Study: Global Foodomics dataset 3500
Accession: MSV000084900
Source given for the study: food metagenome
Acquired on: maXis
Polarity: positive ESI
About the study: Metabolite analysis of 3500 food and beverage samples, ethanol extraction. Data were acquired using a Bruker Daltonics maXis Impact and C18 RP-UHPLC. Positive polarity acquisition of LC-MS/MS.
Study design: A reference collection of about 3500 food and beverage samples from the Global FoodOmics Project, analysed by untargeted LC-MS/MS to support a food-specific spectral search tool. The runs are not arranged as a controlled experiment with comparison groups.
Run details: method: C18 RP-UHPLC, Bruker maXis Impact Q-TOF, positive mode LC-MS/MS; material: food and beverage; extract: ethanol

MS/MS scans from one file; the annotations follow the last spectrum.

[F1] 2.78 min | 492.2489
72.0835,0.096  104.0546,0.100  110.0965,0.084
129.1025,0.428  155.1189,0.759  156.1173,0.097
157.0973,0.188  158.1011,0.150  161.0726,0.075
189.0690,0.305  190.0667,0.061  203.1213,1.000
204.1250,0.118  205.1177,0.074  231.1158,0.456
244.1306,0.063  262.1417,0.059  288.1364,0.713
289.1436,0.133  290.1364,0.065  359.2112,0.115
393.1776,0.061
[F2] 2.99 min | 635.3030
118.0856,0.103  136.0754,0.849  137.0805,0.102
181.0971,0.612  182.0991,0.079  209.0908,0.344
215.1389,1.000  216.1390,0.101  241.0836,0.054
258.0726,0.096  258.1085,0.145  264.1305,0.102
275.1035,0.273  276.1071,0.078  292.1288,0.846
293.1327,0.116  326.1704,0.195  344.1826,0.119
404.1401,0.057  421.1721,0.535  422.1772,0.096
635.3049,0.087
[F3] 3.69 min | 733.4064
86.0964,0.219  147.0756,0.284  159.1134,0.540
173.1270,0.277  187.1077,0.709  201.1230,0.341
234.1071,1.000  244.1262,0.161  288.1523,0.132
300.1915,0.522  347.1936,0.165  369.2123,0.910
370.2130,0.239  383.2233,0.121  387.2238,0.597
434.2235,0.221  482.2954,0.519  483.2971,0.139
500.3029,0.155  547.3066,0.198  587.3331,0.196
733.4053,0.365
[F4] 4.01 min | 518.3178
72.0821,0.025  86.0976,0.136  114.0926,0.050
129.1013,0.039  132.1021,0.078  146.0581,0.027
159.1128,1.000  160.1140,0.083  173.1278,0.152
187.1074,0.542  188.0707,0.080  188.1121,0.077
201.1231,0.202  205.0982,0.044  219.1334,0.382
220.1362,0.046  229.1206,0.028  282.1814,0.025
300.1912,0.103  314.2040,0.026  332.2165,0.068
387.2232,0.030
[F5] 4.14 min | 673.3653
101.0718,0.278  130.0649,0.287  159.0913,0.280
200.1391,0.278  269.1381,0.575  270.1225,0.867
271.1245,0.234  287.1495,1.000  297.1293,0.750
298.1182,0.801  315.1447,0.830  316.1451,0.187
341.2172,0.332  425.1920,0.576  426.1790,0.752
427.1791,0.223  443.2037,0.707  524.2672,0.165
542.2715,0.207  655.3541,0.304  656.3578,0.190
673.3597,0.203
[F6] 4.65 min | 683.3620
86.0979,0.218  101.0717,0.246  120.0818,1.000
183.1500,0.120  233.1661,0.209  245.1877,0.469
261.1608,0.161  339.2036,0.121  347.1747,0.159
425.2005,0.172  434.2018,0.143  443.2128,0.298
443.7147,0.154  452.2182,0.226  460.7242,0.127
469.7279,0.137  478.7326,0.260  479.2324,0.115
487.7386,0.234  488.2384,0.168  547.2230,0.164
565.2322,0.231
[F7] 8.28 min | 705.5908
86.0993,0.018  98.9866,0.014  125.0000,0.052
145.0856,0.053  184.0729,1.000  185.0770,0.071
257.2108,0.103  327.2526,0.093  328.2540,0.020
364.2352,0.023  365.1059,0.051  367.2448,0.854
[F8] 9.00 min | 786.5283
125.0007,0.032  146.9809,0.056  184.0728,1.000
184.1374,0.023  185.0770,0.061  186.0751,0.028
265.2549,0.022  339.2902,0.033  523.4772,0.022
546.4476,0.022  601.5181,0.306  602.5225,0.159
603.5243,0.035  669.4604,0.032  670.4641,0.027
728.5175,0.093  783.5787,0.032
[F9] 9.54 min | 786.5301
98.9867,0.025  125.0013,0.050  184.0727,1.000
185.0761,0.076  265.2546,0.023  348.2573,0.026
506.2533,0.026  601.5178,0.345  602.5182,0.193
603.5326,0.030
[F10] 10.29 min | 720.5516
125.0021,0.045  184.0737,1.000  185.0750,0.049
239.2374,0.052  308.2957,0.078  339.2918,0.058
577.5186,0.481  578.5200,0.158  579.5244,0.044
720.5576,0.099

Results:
F1 (492.2489): Assigned ions: 231.1158 C10H19N2O2S+, 203.1213 C9H19N2OS+, 155.1189 C8H15N2O+. Ion C20H38N5O7S+, likely [M+H]+ of C20H37N5O7S; structure open. Likely class: Polypeptides. Estimated probability 0.99.
Ranked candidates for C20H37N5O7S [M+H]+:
CSCCC(NC(=O)C(N)C(C)C)C(=O)NCC(=O)NC(C(=O)NC(CO)C(=O)O)C(C)C (in silico) 0.15
other 0.85
F2 (635.3030): Fragment formulas: 292.1288 C14H18N3O4+, 215.1389 C10H19N2O3+, 136.0754 C8H10NO+. Ion C29H43N6O10+, likely [M+H]+ of C29H42N6O10; structure open. Estimated probability 0.97.
Ranked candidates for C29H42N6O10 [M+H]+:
CC(C)C(NC(=O)C1CCCN1C(=O)C(CCC(=O)O)NC(=O)C(CCC(N)=O)NC(=O)C(N)Cc1ccc(O)cc1)C(=O)O (in silico) 0.23
other 0.77
F3 (733.4064): Ion C31H57N8O12+, likely [M+H]+ of C31H56N8O12; structure open. Likely class: Carboxylic acids and derivatives.
Ranked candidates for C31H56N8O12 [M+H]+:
CC(C)CC(NC(=O)C(CO)NC(=O)C(CC(C)C)NC(=O)C(NC(=O)C(N)CO)C(C)C)C(=O)NC(CO)C(=O)NC(CCC(N)=O)C(=O)O 0.18
other 0.82
F4 (518.3178): Ion C23H44N5O8+, likely [M+H]+ of C23H43N5O8; structure open.
F5 (673.3653): Ion C32H49N8O8+, likely [M+H]+ of C32H48N8O8; structure open. Likely class: Polypeptides.
Ranked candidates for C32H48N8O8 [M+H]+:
CC(C)CC(NC(=O)C(NC(=O)C(CCC(N)=O)NC(=O)C(Cc1c[nH]c2ccccc12)NC(=O)C(N)CCC(N)=O)C(C)C)C(=O)O (in silico) 0.12
other 0.88
F6 (683.3620): C38H45F2N8O2+ fits the precursor and fragments; [M+H]+ of C38H44F2N8O2. Structure not assigned.
F7 (705.5908): SM 34:0;O2, C39H81N2O6P, [M+H]+; sphingomyelin by its class-specific fragments.
F8 (786.5283): Assigned ions: 601.5181 C39H69O4+, 184.0728 C5H15NO4P+. Lipid PS 36:3 (C42H76NO10P, [M+H]+); chains and positions are not fixed. Estimated probability 0.97.
F9 (786.5301): Fragments are those of a phosphatidylserine. Mass fits PS 36:3, C42H76NO10P, as [M+H]+. Only the total of carbons and double bonds is known.
F10 (720.5516): phosphatidylcholine; PC 31:0; C39H78NO8P; [M+H]+. Sum composition; the individual chains are not resolved.
